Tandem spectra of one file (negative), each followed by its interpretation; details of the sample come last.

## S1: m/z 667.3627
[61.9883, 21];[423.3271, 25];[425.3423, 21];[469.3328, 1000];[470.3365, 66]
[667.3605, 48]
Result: Unassigned. Energy setting: 27.5.

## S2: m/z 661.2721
[59.0139, 254] [C2H3O2-];[61.9883, 36];[71.0138, 144] [C3H3O2-];[72.9929, 41] [C2HO3-];[73.0295, 54] [C3H5O2-]
[83.0139, 33];[85.0293, 39];[89.0246, 160] [C3H5O3-];[96.9602, 29];[99.0089, 128] [C4H3O3-]
[100.0167, 30];[101.0243, 93] [C4H5O3-];[111.0088, 118] [C5H3O3-];[113.0247, 48] [C5H5O3-];[113.9960, 297] [C4H2O4-•]
[115.0041, 85] [C4H3O4-];[121.0297, 118] [C7H5O2-];[128.0118, 33];[133.0297, 26];[135.0457, 74] [C8H7O2-]
[147.0452, 83] [C9H7O2-];[149.0457, 88] [C5H9O5-];[156.0066, 472] [C6H4O5-•];[161.0246, 25];[165.0557, 71] [C9H9O3-]
[166.0595, 29];[174.0171, 1000] [C6H6O6-•];[175.0241, 48] [C6H7O6-];[179.0350, 79] [C9H7O4-];[191.0563, 58] [C7H11O6-]
[207.0660, 32];[209.0461, 77] [C10H9O5-];[285.0408, 37];[543.2436, 63] [C26H39O12- loss of C4H6O4];[561.2554, 216] [C26H41O13- loss of C4H4O3]
[601.2522, 218] [C28H41O14- loss of C2H4O2]
Result: Precursor ion composition C30H45O16-; no structure assigned. Energy setting: 27.5.

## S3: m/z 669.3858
[59.0139, 28] [C2H3O2-];[61.9883, 31];[71.0137, 18];[85.0296, 17];[101.0245, 25] [C4H5O3-]
[139.1126, 15];[149.0612, 20] [C9H9O2-];[150.0688, 491] [C9H10O2-•];[163.0766, 68] [C10H11O2-];[164.0842, 125] [C10H12O2-•]
[179.1080, 291] [C11H15O2-];[185.1186, 46] [C10H17O3-];[319.9490, 15];[327.2177, 205] [C18H31O5-];[365.2031, 15]
[489.3242, 67] [C29H45O6- loss of C6H12O6];[492.3140, 15];[506.3249, 39];[507.3327, 343] [C29H47O7- loss of C6H10O5];[508.3395, 15]
[669.3866, 1000] [C35H57O12- (precursor)]
Result: C35H57O12-; most likely C35H58O12 as [M-H]-. No structure assigned. Estimated probability 0.96. Energy setting: 27.5.

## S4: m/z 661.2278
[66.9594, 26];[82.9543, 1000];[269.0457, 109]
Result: No confident match or formula. Energy setting: 27.5.

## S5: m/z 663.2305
[57.0344, 25];[59.0139, 148] [C2H3O2-];[61.9884, 179];[71.0139, 46] [C3H3O2-];[84.0454, 25]
[85.0295, 34];[87.0083, 29];[89.0243, 31];[96.9602, 25];[101.0246, 65] [C4H5O3-]
[109.0294, 29];[111.0088, 97] [C5H3O3-];[113.0245, 34];[121.0294, 39];[122.0380, 27]
[136.0168, 607] [C7H4O3-•];[149.0244, 30];[151.0402, 866] [C8H7O3-];[161.0243, 56] [C9H5O3-];[177.0193, 64] [C9H5O4-]
[179.0348, 46] [C9H7O4-];[222.8659, 25];[285.8672, 21];[342.1113, 45];[343.1157, 27]
[357.1344, 1000] [C20H21O6-];[358.1396, 54];[410.1006, 25];[501.1845, 42]
Result: The ion is C32H39O15-. Likely class: Lignan glycosides. Estimated probability 1.00. Energy setting: 27.5.

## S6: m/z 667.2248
[59.0138, 472] [C2H3O2-];[69.0346, 150] [C4H5O-];[69.0567, 180];[71.0139, 266] [C3H3O2-];[73.0295, 192] [C3H5O2-]
[83.0136, 70] [C4H3O2-];[85.0295, 171] [C4H5O2-];[87.0088, 146] [C3H3O3-];[89.0245, 231] [C3H5O3-];[101.0243, 185] [C4H5O3-]
[113.0246, 366] [C5H5O3-];[116.9286, 100];[121.0294, 92] [C7H5O2-];[122.0371, 79] [C7H6O2-•];[123.0452, 93] [C7H7O2-]
[131.0351, 161] [C5H7O4-];[135.0451, 89] [C8H7O2-];[136.0531, 78] [C8H8O2-•];[149.0242, 238] [C8H5O3-];[150.0325, 618] [C8H6O3-•]
[151.0409, 157] [C8H7O3-];[161.0245, 118] [C9H5O3-];[165.0560, 470] [C9H9O3-];[179.0714, 70] [C10H11O3-];[181.0505, 79] [C9H9O4-]
[195.0667, 319] [C10H11O4-];[275.0764, 133] [C11H15O8-];[293.0880, 400] [C11H17O9-];[343.1186, 259] [C19H19O6-];[391.1399, 205] [C20H23O8-]
[469.1366, 168] [C21H25O12- loss of C10H14O4];[471.1464, 90] [C28H23O7- loss of C3H16O9];[525.1618, 107] [C24H29O13- loss of C7H10O3];[619.2020, 219] [C30H35O14- loss of CH4O2];[649.2136, 314] [C31H37O15- loss of H2O]
[667.2237, 1000] [C31H39O16- (precursor)]
Result: C31H39O16-; most likely C31H40O16 as [M-H]-. No structure assigned. Estimated probability 0.95. Energy setting: 27.5.

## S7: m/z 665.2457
[57.0346, 598] [C3H5O-];[59.0138, 583] [C2H3O2-];[61.9883, 354];[71.0139, 287] [C3H3O2-];[73.0296, 159] [C3H5O2-]
[83.0140, 56] [C4H3O2-];[85.0297, 65] [C4H5O2-];[87.0089, 42] [C3H3O3-];[89.0246, 296] [C3H5O3-];[99.0454, 254] [C5H7O2-]
[101.0246, 440] [C4H5O3-];[113.0246, 174] [C5H5O3-];[119.0351, 149] [C4H7O4-];[123.0454, 77] [C7H7O2-];[125.0246, 190] [C6H5O3-]
[127.0514, 50];[136.0170, 39];[143.0350, 54] [C6H7O4-];[149.0453, 39];[151.0399, 52] [C8H7O3-]
[161.0457, 184] [C6H9O5-];[179.0567, 145] [C6H11O6-];[193.0511, 75] [C10H9O4-];[255.1025, 40] [C16H15O3-];[283.0978, 208] [C17H15O4-]
[295.0961, 39];[311.0928, 564] [C18H15O5-];[325.1089, 43] [C19H17O5-];[326.1161, 430] [C19H18O5-•];[327.1205, 44]
[341.1397, 1000] [C20H21O5-];[357.1344, 47] [C20H21O6-];[359.1482, 43];[491.1943, 74] [C25H31O10- loss of C7H10O5];[503.1906, 56] [C26H31O10- loss of C6H10O5]
[665.2544, 45]
Result: The ion is C32H41O15-. Estimated probability 0.97. Energy setting: 27.5.

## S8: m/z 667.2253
[59.0138, 32];[71.0142, 22];[118.0427, 40];[162.0327, 46];[163.0405, 22]
[177.0195, 44] [C9H5O4-];[189.0187, 30];[190.0273, 197] [C10H6O4-•];[199.0766, 143] [C13H11O2-];[203.0357, 26]
[222.0174, 34];[225.0564, 25];[227.0704, 30];[229.0506, 52] [C13H9O4-];[230.0581, 38]
[243.0660, 196] [C14H11O4-];[244.0738, 56];[299.1288, 264] [C18H19O4-];[325.1082, 83] [C19H17O5-];[343.1186, 1000] [C19H19O6-]
[344.1218, 50];[385.1299, 21];[487.1617, 49] [C25H27O10- loss of C6H12O6];[505.1720, 922] [C25H29O11- loss of C6H10O5];[506.1757, 70]
[667.2234, 211] [C31H39O16- (precursor)]
Result: C31H39O16-; most likely C31H40O16 as [M-H]-. No structure assigned. Estimated probability 0.98. Energy setting: 27.5.

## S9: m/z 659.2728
[59.0138, 126] [C2H3O2-];[61.9883, 105];[107.0377, 57];[122.0613, 434] [C7H8NO-];[132.0455, 52] [C8H6NO-]
[134.0613, 76] [C8H8NO-];[136.0770, 52] [C8H10NO-];[139.0401, 39];[151.0400, 52] [C8H7O3-];[152.0718, 408] [C8H10NO2-]
[160.0640, 57];[162.0922, 47] [C10H12NO-];[180.0670, 105] [C9H10NO3-];[213.1034, 339] [C13H13N2O-];[225.1033, 61] [C14H13N2O-]
[239.0825, 38];[239.1187, 86] [C15H15N2O-];[241.1348, 228] [C15H17N2O-];[251.1192, 40] [C16H15N2O-];[253.0982, 52] [C15H13N2O2-]
[267.1152, 71] [C16H15N2O2-];[267.1496, 109] [C17H19N2O-];[268.1216, 38];[280.1212, 44];[281.1290, 40] [C17H17N2O2-]
[285.1246, 737] [C16H17N2O3-];[297.1243, 221] [C17H17N2O3-];[450.2036, 48] [C25H28N3O5-];[477.1925, 135];[478.2003, 117]
[492.2148, 598] [C27H30N3O6- loss of C8H9NO3];[539.2633, 74];[583.2560, 1000] [C33H35N4O6- loss of C2H4O3];[584.2581, 60];[615.2817, 348] [C34H39N4O7- loss of CO2]
[616.2819, 39]
Result: The ion is C35H39N4O9-. Likely class: Tetrapyrroles and derivatives. Estimated probability 1.00. Energy setting: 27.5.

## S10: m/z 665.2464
[57.0346, 328] [C3H5O-];[59.0139, 82] [C2H3O2-];[61.9883, 45];[71.0139, 48] [C3H3O2-];[89.0246, 26]
[99.0454, 137] [C5H7O2-];[101.0246, 118] [C4H5O3-];[121.0296, 25];[125.0246, 86] [C6H5O3-];[147.0452, 20]
[150.0326, 23];[158.0381, 21];[159.0450, 65] [C10H7O2-];[160.0531, 214] [C10H8O2-•];[161.0608, 67] [C10H9O2-]
[163.0402, 21];[164.0478, 20];[173.0605, 29];[175.0765, 179] [C11H11O2-];[177.0563, 42] [C10H9O3-]
[178.0638, 86];[192.0795, 45];[193.0874, 29];[329.1396, 1000] [C19H21O5-];[330.1432, 58]
[359.1507, 179] [C20H23O6-];[533.2938, 42]
Result: C32H41O15-; most likely C32H42O15 as [M-H]-. No structure assigned. Likely class: Lignan glycosides. Estimated probability 0.99. Energy setting: 27.5.

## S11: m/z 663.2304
[57.0345, 456] [C3H5O-];[59.0137, 44] [C2H3O2-];[61.9883, 35];[71.0139, 27];[99.0453, 274] [C5H7O2-]
[101.0244, 107] [C4H5O3-];[121.0293, 37];[125.0246, 195] [C6H5O3-];[134.0375, 20];[136.0167, 550] [C7H4O3-•]
[137.0246, 22];[151.0402, 760] [C8H7O3-];[253.0476, 26];[283.0253, 46];[342.1115, 67]
[357.1346, 1000] [C20H21O6-];[358.1373, 39];[446.0838, 24];[595.2196, 26]
Result: C32H39O15-; most likely C32H40O15 as [M-H]-. No structure assigned. Estimated probability 0.99. Energy setting: 27.5.

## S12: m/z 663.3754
[59.0138, 219] [C2H3O2-];[61.9882, 35];[71.0139, 106] [C3H3O2-];[89.0244, 99] [C3H5O3-];[101.0248, 61] [C4H5O3-]
[113.0247, 56] [C5H5O3-];[116.9287, 52];[119.0351, 39];[179.0562, 30];[457.3319, 60] [C29H45O4-]
[501.3223, 1000] [C30H45O6- loss of C6H10O5];[502.3255, 58];[515.3372, 45] [C31H47O6- loss of C5H8O5];[543.3333, 201] [C32H47O7- loss of C4H8O4];[663.3753, 729] [C36H55O11- (precursor)]
Result: C36H55O11-; most likely C36H56O11 as [M-H]-. No structure assigned. Estimated probability 0.93. Energy setting: 27.5.

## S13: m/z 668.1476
[61.9883, 1000];[255.0301, 20];[283.0250, 58];[285.0406, 91] [C15H9O6-];[473.1086, 28]
[605.1519, 86]
Result: Formula only (level 4): ion C28H30NO18-; adduct uncertain. Energy setting: 27.5.

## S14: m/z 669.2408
[59.0139, 101] [C2H3O2-];[61.9883, 81];[71.0139, 45] [C3H3O2-];[88.9883, 101] [C2HO4-];[89.0243, 41] [C3H5O3-]
[135.0455, 75] [C8H7O2-];[136.0170, 33];[150.0323, 48];[151.0404, 38] [C8H7O3-];[161.0244, 48] [C9H5O3-]
[165.0558, 53] [C9H9O3-];[167.0353, 79] [C8H7O4-];[177.0197, 119] [C9H5O4-];[179.0353, 73] [C9H7O4-];[195.0663, 81] [C10H11O4-]
[204.0063, 33];[205.0141, 314];[206.0211, 54];[213.0555, 34];[215.0712, 62] [C13H11O3-]
[217.0148, 82];[218.0218, 66];[231.0660, 46] [C13H11O4-];[241.0502, 33];[258.0527, 97] [C14H10O5-•]
[259.0612, 495] [C14H11O5-];[260.0681, 108] [C14H12O5-•];[269.1035, 42] [C13H17O6-];[311.0771, 90] [C14H15O8-];[343.1187, 450] [C19H19O6-]
[344.1258, 174] [C19H20O6-•];[345.1344, 883] [C19H21O6-];[346.1368, 51];[507.1874, 593] [C25H31O11- loss of C6H10O5];[508.1893, 40]
[669.2402, 1000] [C31H41O16- (precursor)]
Result: C31H41O16-; most likely C31H42O16 as [M-H]-. No structure assigned. Estimated probability 0.98. Energy setting: 27.5.

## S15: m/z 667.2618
[57.0345, 116] [C3H5O-];[59.0138, 134] [C2H3O2-];[61.9883, 43];[71.0138, 40] [C3H3O2-];[73.0294, 31]
[88.9881, 71] [C2HO4-];[101.0248, 49] [C4H5O3-];[145.0296, 57] [C9H5O2-];[189.0199, 58];[190.0274, 150] [C10H6O4-•]
[199.0766, 51] [C13H11O2-];[203.0352, 26];[222.0173, 29];[229.0504, 30];[243.0663, 435] [C14H11O4-]
[244.0735, 73];[257.0806, 31];[269.0451, 40] [C15H9O5-];[271.0978, 23];[287.0926, 59] [C16H15O5-]
[328.1317, 31];[329.1400, 130] [C19H21O5-];[343.1557, 62] [C20H23O5-];[347.1501, 194] [C19H23O6-];[361.1673, 43] [C20H25O6-]
[375.1437, 29];[389.1606, 33];[491.1913, 31];[505.2072, 25];[523.2188, 1000] [C26H35O11- loss of C6H8O4]
[524.2209, 66];[565.2297, 682] [C28H37O12- loss of C4H6O3];[566.2308, 39];[577.1330, 24];[605.2612, 156] [C31H41O12- loss of CH2O3]
[667.2643, 223] [C32H43O15- (precursor)]
Result: C32H43O15-; most likely C32H44O15 as [M-H]-. No structure assigned. Estimated probability 0.99. Energy setting: 27.5.

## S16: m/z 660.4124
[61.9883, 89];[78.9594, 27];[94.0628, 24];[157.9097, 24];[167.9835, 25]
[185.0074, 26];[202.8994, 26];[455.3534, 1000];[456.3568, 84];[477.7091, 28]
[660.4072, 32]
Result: No annotation. Energy setting: 27.5.

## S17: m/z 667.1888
[59.0138, 24];[71.0139, 54] [C3H3O2-];[101.0244, 26];[108.0217, 37];[109.0296, 116] [C6H5O2-]
[113.0245, 27];[123.0454, 46] [C7H7O2-];[133.0295, 27];[134.0375, 555] [C8H6O2-•];[137.0247, 44] [C7H5O3-]
[149.0609, 126] [C9H9O2-];[150.0326, 21];[151.0039, 25];[152.0116, 43];[153.0195, 211] [C7H5O4-]
[167.0351, 164] [C8H7O4-];[178.0274, 284] [C9H6O4-•];[191.0713, 21];[192.0433, 68];[193.0507, 481] [C10H9O4-]
[207.0672, 41] [C11H11O4-];[235.0619, 31];[296.0539, 26];[297.0620, 139] [C13H13O8-];[311.0773, 268] [C14H15O8-]
[505.1355, 1000] [C24H25O12- loss of C6H10O5];[506.1395, 62];[547.1460, 34];[667.1899, 40] [C30H35O17- (precursor)]
Result: C30H35O17-; most likely C30H36O17 as [M-H]-. No structure assigned. Estimated probability 0.99. Energy setting: 27.5.
Candidates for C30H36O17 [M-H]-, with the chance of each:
  COc1cc(C(=O)OCC2OC(Oc3ccc(C=CC(=O)OC4OC(CO)C(O)C(O)C4O)cc3OC)C(O)C(O)C2O)ccc1O (in silico), p=0.13
  COc1cc(C(=O)OCC2OC(Oc3ccc(C=CC(=O)O)cc3OC)C(O)C(O)C2O)ccc1OC1OC(CO)C(O)C(O)C1O (in silico), p=0.08
  not listed, p=0.79

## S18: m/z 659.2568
[59.0139, 1000] [C2H3O2-];[61.9883, 38];[71.0139, 22];[85.0296, 44] [C4H5O2-];[93.0347, 55] [C6H5O-]
[135.0453, 34];[137.0246, 57] [C7H5O3-];[161.0248, 53] [C9H5O3-];[165.0195, 136] [C8H5O4-];[179.0350, 117] [C9H7O4-]
[180.0431, 122] [C9H8O4-•];[181.0512, 27];[191.0563, 772] [C7H11O6-];[194.0585, 32];[195.0664, 166] [C10H11O4-]
[196.0737, 25];[210.0542, 32];[211.0978, 41] [C11H15O4-];[225.0771, 227] [C11H13O5-];[285.0401, 52] [C15H9O6-]
[353.0881, 123] [C16H17O9-];[359.1122, 53];[374.1373, 56];[389.1610, 327] [C21H25O7-];[437.1818, 246] [C22H29O9-]
Result: C30H43O16-; most likely C28H40O14 as [M+CH3COO]-. No structure assigned. Estimated probability 0.90. Energy setting: 27.5.
Candidates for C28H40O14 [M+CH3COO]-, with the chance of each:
  COc1cc(CCCO)cc(OC)c1OC(CO)C(O)c1cc(OC)c(OC2OC(CO)C(O)C(O)C2O)c(OC)c1 (in silico), p=0.19
  not listed, p=0.81

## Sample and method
Study organism: Clematis chinensis
Mass spectrometer: Q Exactive
Title: Reference metabolome of Clematis chinensis, several tissues, redundant spectra removed
